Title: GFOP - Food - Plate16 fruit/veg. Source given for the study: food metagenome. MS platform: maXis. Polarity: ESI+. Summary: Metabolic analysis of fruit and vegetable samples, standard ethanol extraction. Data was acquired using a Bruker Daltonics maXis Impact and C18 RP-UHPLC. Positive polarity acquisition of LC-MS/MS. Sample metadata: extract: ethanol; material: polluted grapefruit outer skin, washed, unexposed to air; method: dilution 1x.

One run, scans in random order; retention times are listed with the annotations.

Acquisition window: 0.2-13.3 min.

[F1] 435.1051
207.0652 6 C11H11O4+
229.0469 100 C11H10NaO4+
230.0482 12
244.0499 5
247.0583 18 C11H12NaO5+ loss of C11H8O3
253.0526 14
Interpretation: Composition C22H20NaO8+; not identified further. RT 5.1 min.

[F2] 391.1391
183.0290 7 C8H7O5+
211.0239 24 C9H7O6+ loss of C11H16O2
226.0474 32 C10H10O6+•
229.0345 5 C9H9O7+ loss of C11H14O
241.0705 100 C11H13O6+ loss of C9H10O2
242.0744 12
Interpretation: Ion C20H23O8+, likely [M+H]+ of C20H22O8; structure open. RT 5.3 min.
Chance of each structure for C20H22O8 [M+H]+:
  COc1ccc(C=CC(=O)c2c(O)c(OC)c(OC)c(OC)c2OC)cc1O 0.13
  COc1cc(C2CC(=O)c3c(OC)c(OC)c(OC)c(OC)c3O2)ccc1O (in silico) 0.04
  COc1ccc(C2CC(=O)c3c(OC)c(OC)c(OC)c(OC)c3O2)cc1O (in silico) 0.03
  other 0.80

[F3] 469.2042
121.1010 3 C9H13+
127.0386 3 C6H7O3+
141.0519 4 C5H10NaO3+
283.0875 2
309.1313 3 C14H22NaO6+ loss of C7H12O4
351.1411 13 C16H24NaO7+ loss of C5H10O3
352.1446 2
369.1524 31 C16H26NaO8+ loss of C5H8O2
370.1558 7
469.2044 100 C21H34NaO10+ (precursor)
Interpretation: Ion C21H34NaO10+, likely [M+Na]+ of C21H34O10; structure open. RT 4.5 min.

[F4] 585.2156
345.0776 7 C12H18NaO10+
347.0926 8
479.2261 11 C23H36NaO9+ loss of C2H2O5
481.2059 6 C24H33O10+ loss of CH5NaO4
499.2148 8 C22H36NaO11+ loss of C3H2O3
523.2185 5
541.2250 56 C24H38NaO12+ loss of CO2
542.2282 17
583.2723 44
585.2151 100 C25H38NaO14+ (precursor)
Interpretation: Ion C25H38NaO14+, likely [M+Na]+ of C25H38O14; structure open. RT 4.6 min.

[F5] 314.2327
81.0705 10 C6H9+
86.0604 8 C4H8NO+
87.0446 11 C4H7O2+
95.0860 14 C7H11+
98.0594 11 C5H8NO+
102.0552 10 C4H8NO2+
137.1325 13 C10H17+ loss of C7H15NO4
240.1955 100 C14H26NO2+ loss of C3H6O2
241.1970 11
314.2326 21 C17H32NO4+ (precursor)
Interpretation: Composition C17H32NO4+; not identified further. RT 5.0 min.

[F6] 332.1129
256.0608 6 C14H10NO4+ loss of C3H8O2
260.0551 17 C13H10NO5+ loss of C4H8O
269.0740 5
274.0697 11
299.0797 5
302.0657 37 C15H12NO6+ loss of C2H6
303.0686 6
317.0893 100 C16H15NO6+•
318.0916 15
332.1132 24 C17H18NO6+ (precursor)
Interpretation: Ion C17H18NO6+, likely [M+H]+ of C17H17NO6; structure open. Likely class: Quinolines and derivatives. RT 5.1 min.

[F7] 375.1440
150.0312 14 C8H6O3+•
163.0747 7 C10H11O2+
168.0414 4
178.0266 8
191.0700 23 C11H11O3+ loss of C9H12O4
196.0359 26 C9H8O5+•
211.0598 100 C10H11O5+ loss of C10H12O2
212.0641 10
214.0467 5
375.1443 9 C20H23O7+ (precursor)
Interpretation: Level 3: related to the [M+H]+ ion of a known compound, COc1ccc(C=CC(=O)c2ccc(OC)cc2OC)c(OC)c1, with +CH2O2 (+46.0055 Da). That gives C20H22O7 ([M+H]+). The link is tentative. RT 5.1 min.

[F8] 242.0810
137.1318 2
168.0811 3 C12H10N+ loss of C2H2O3
172.0761 3 C11H10NO+ loss of C3H2O2
173.0829 3
196.0754 5 C13H10NO+ loss of CH2O2
199.0626 2
200.0707 13 C12H10NO2+ loss of C2H2O
227.0577 39 C13H9NO3+•
228.0594 4
242.0812 100 C14H12NO3+ (precursor)
Interpretation: Ion C14H12NO3+, likely [M+H]+ of C14H11NO3; structure open. RT 5.1 min.
Chance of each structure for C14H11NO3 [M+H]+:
  1,3-dihydroxy-N-methylacridone, Cn1c2ccccc2c(=O)c2c(O)cc(O)cc21 0.49
  3,8-dihydroxy-5-methylphenanthridin-6-one, Cn1c(=O)c2cc(O)ccc2c2ccc(O)cc21 0.06
  1,3-dihydroxy-8-methyl-10H-acridin-9-one, Cc1cccc2[nH]c3cc(O)cc(O)c3c(=O)c12 0.05
  other 0.40

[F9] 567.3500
224.1032 25 C10H14N3O3+
242.1133 66 C10H16N3O4+
327.2027 76 C15H27N4O4+
355.1976 100 C16H27N4O5+
356.2005 21
426.2704 25 C20H36N5O5+ loss of C7H11NO2
454.2661 61 C21H36N5O6+ loss of C6H11NO
455.2684 17
539.3547 24 C26H47N6O6+ loss of CO
567.3496 37 C27H47N6O7+ (precursor)
Interpretation: Ion C27H47N6O7+, likely [M+H]+ of C27H46N6O7; structure open. Likely class: Carboxylic acids and derivatives. RT 4.7 min.
Chance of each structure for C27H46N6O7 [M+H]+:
  Cyclo(glycylleucylvalylleucylprolylseryl), CC(C)CC1N=C(O)C(C(C)C)N=C(O)C(CC(C)C)N=C(O)CN=C(O)C(CO)N=C(O)C2CCCN2C1=O 0.09
  CCC(C)C1NC(=O)CNC(=O)C(CO)NC(=O)C2CCCN2C(=O)C(C(C)CC)NC(=O)C(C(C)C)NC1=O (in silico) 0.06
  other 0.85

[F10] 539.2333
85.0286 6 C4H5O2+
97.0283 12 C5H5O2+
99.0440 9 C5H7O2+
103.0392 28 C4H7O3+
109.0285 13 C6H5O2+
127.0386 100 C6H7O3+
128.0422 7
145.0491 41 C6H9O4+
187.0603 13 C8H11O5+
271.0805 11 C12H15O7+
Interpretation: Composition C23H39O14+; not identified further. RT 4.3 min.

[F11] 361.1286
168.0410 7
196.0369 18 C9H8O5+•
211.0600 100 C10H11O5+ loss of C9H10O2
212.0634 10
Interpretation: Ion C19H21O7+, likely [M+H]+ of C19H20O7; structure open. Likely class: Linear 1,3-diarylpropanoids. RT 5.1 min.

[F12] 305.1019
147.0435 16 C9H7O2+ loss of C7H10O4
159.0441 6 C10H7O2+ loss of C6H10O4
203.0339 100 C11H7O4+ (*Oc1c2ccoc2cc2oc(=O)ccc12)
204.0378 10
305.1029 7 C16H17O6+ (precursor)
Interpretation: C16H16O6, seen as [M+H]+. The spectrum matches Oxypeucedanin, CC(C)(O)C(O)COc1c2ccoc2cc2oc(=O)ccc12 (MSI level 2). RT 4.5 min.

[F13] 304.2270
81.0695 8 C6H9+
95.0854 9 C7H11+
119.0486 7 C8H7O+ loss of C11H23NO
121.0648 7 C8H9O+ loss of C11H21NO
135.0677 7
148.0749 7 C9H10NO+ loss of C10H20O
150.0914 100 C9H12NO+ loss of C10H18O
151.0943 8
286.2159 30 C19H28NO+ loss of H2O
304.2276 51 C19H30NO2+ (precursor)
Interpretation: Composition C19H30NO2+; not identified further. RT 4.4 min.

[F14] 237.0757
151.0383 12 C8H7O3+ loss of C4H6O2
176.0485 9
178.0272 12
179.0343 13 C9H7O4+ loss of C3H6O
191.0330 28 C10H7O4+ loss of C2H6O
193.0492 54 C10H9O4+ loss of C2H4O
207.0283 100 C10H7O5+ loss of C2H6
221.0436 13 C11H9O5+ loss of CH4
222.0523 51 C11H10O5+•
237.0754 27 C12H13O5+ (precursor)
Interpretation: Ion C12H13O5+, likely [M+H]+ of C12H12O5; structure open. Likely class: Coumarins and derivatives. RT 4.8 min.
Chance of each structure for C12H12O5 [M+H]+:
  5,7,8-Trimethoxycoumarin, COc1cc(OC)c2ccc(=O)oc2c1OC 0.26
  5,6,7-Trimethoxycoumarin, COc1cc2oc(=O)ccc2c(OC)c1OC 0.14
  5,6,7-trimethoxyisochromen-1-one, COc1cc2c(=O)occc2c(OC)c1OC 0.03
  other 0.57

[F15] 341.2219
130.0647 17 C9H8N+
132.0802 18 C9H10N+
144.0799 21 C10H10N+ loss of C11H19NO2
146.0596 80 C9H8NO+ loss of C12H21NO
159.0933 11
188.0706 100 C11H10NO2+ loss of C10H19N
189.0745 12
210.1474 22
267.2432 22
341.2235 17 C21H29N2O2+ (precursor)
Interpretation: Ion C21H29N2O2+, likely [M+H]+ of C21H28N2O2; structure open. RT 4.9 min.

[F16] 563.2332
103.0389 11 C4H7O3+
109.0283 30 C6H5O2+
127.0391 100 C6H7O3+
135.1166 15 C10H15+
145.0495 32 C6H9O4+
213.0389 21 C9H9O6+
231.0493 34 C9H11O7+
273.0587 14
291.0710 16 C11H15O9+
375.0909 14 C15H19O11+ loss of C10H20O3
Interpretation: Ion C25H39O14+, likely [M+H]+ of C25H38O14; structure open. RT 4.6 min.

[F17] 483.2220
127.0393 26 C6H7O3+
133.1009 10 C10H13+
137.0967 14 C9H13O+
157.1023 9
159.0289 15 C6H7O5+
161.0972 19
199.1469 11 C15H19+
217.1583 100 C15H21O+
218.1620 20
235.1687 45 C15H23O2+
Interpretation: Ion C24H35O10+, likely [M+H]+ of C24H34O10; structure open. Likely class: Prenol lipids. RT 5.0 min.

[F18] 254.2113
84.0809 18 C5H10N+ loss of C10H18O2
128.0710 9 C6H10NO2+ loss of C9H18
208.2061 100 C14H26N+ loss of CH2O2
209.2095 11
254.2112 58 C15H28NO2+ (precursor)
Interpretation: Composition C15H28NO2+; not identified further. Likely class: Carboxylic acids and derivatives. RT 4.7 min.

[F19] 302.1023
226.0504 6 C13H8NO3+ loss of C3H8O2
241.0736 60 C14H11NO3+•
242.0757 8
269.0678 62 C15H11NO4+•
270.0717 9
272.0556 16 C14H10NO5+ loss of C2H6
286.0697 6 C15H12NO5+ loss of CH4
287.0788 100 C15H13NO5+•
288.0826 13
302.1022 61 C16H16NO5+ (precursor)
Interpretation: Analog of 2-hydroxy-1,3-dimethoxy-10-methylacridin-9-one (COc1cc2c(c(OC)c1O)c(=O)c1ccccc1n2C); mass difference +15.9949, +O. Likely C16H15NO5, observed as [M+H]+. Suggests an extra oxygen (hydroxylated or oxidized form). The formula is firmer than the structure. RT 5.2 min.

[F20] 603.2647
127.0387 100 C6H7O3+
137.0937 21
145.0480 26
187.0596 19 C8H11O5+
191.1426 32 C13H19O+
207.0652 17 C11H11O4+
209.0808 79 C11H13O4+
231.0490 37 C9H11O7+
389.1472 26
431.1590 73
Interpretation: Composition C28H43O14+; not identified further. RT 4.6 min.

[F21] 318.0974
242.0440 8 C13H8NO4+ loss of C3H8O2
246.0396 39 C12H8NO5+ loss of C4H8O
247.1554 6
260.0559 11 C13H10NO5+ loss of C3H6O
288.0498 56 C14H10NO6+ loss of C2H6
289.0529 8
303.0732 100 C15H13NO6+•
304.0765 14
316.2271 44
318.0976 24 C16H16NO6+ (precursor)
Interpretation: Ion C16H16NO6+, likely [M+H]+ of C16H15NO6; structure open. RT 4.7 min.

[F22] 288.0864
230.0448 7 C12H8NO4+ loss of C3H6O
245.0681 14 C13H11NO4+•
273.0631 100 C14H11NO5+•
274.0668 14
288.0865 99 C15H14NO5+ (precursor)
Interpretation: Ion C15H14NO5+, likely [M+H]+ of C15H13NO5; structure open. RT 5.2 min.

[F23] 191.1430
91.0549 40 C7H7+ loss of C6H12O
105.0704 36 C8H9+ loss of C5H10O
107.0859 35 C8H11+ loss of C5H8O
119.0854 46 C9H11+ loss of C4H8O
121.0652 35 C8H9O+ loss of C5H10
133.1004 36 C10H13+ loss of C3H6O
143.0853 47 C11H11+ loss of C2H8O
158.1083 31 C12H14+•
161.0962 100 C11H13O+ loss of C2H6
191.1441 45 C13H19O+ (precursor)
Interpretation: Composition C13H19O+; not identified further. RT 5.0 min.

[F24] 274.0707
203.0574 5 C11H9NO3+•
214.0492 2 C12H8NO3+ loss of C2H4O2
228.0654 3 C13H10NO3+ loss of CH2O2
230.0447 3 C12H8NO4+ loss of C2H4O
231.0524 35 C12H9NO4+•
232.0564 5
256.0601 2 C14H10NO4+ loss of H2O
259.0473 12 C13H9NO5+•
260.0504 1
274.0708 100 C14H12NO5+ (precursor)
Interpretation: Ion C14H12NO5+, likely [M+H]+ of C14H11NO5; structure open. RT 4.6 min.

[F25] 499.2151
127.0385 1 C6H7O3+
355.1725 5 C16H28NaO7+ loss of C6H8O4
389.1482 3
397.1839 2
437.2142 17 C21H34NaO8+ loss of CH2O3
438.2176 5
439.1953 7 C22H31O9+ loss of H5NaO2
440.1955 2
481.2050 2 C22H34NaO10+ loss of H2O
499.2150 100 C22H36NaO11+ (precursor)
Interpretation: Ion C22H36NaO11+, likely [M+Na]+ of C22H36O11; structure open. Likely class: Saccharolipids. RT 4.4 min.
Chance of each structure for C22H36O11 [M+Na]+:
  CC(O)(CC(=O)O)CC(=O)OCC1OC(OC2CC3C(O)CC2(C)C3(C)C)C(O)C(O)C1O 0.21
  other 0.79

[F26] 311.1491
91.0545 16 C7H7+
93.0700 55 C7H9+
105.0447 10
105.0702 28 C8H9+
107.0860 12 C8H11+
119.0848 14 C9H11+ loss of C7H12O6
121.1014 100 C9H13+ loss of C7H10O6
131.0860 20 C10H11+ loss of C6H12O6
149.0960 28 C10H13O+ loss of C6H10O5
250.1816 17
Interpretation: Composition C16H23O6+; not identified further. RT 4.5 min.

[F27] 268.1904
138.1269 20 C9H16N+ loss of C6H10O3
152.1076 17 C9H14NO+ loss of C6H12O2
163.1476 7 C12H19+ loss of C3H7NO3
180.1748 16 C12H22N+ loss of C3H4O3
208.1696 70 C13H22NO+ loss of C2H4O2
209.1722 8
222.1863 7
250.1804 100 C15H24NO2+ loss of H2O
251.1849 13
268.1914 37 C15H26NO3+ (precursor)
Interpretation: Ion C15H26NO3+, likely [M+H]+ of C15H25NO3; structure open. RT 4.3 min.

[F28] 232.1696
109.0526 5 C6H7NO+•
122.0596 16 C7H8NO+ loss of C8H14
123.0657 4
136.0751 22 C8H10NO+ loss of C7H12
137.0831 23 C8H11NO+•
138.0886 3
150.0925 3
160.0752 8 C10H10NO+ loss of C5H12
217.1457 3 C14H19NO+•
232.1691 100 C15H22NO+ (precursor)
Interpretation: Composition C15H22NO+; not identified further. RT 4.3 min.
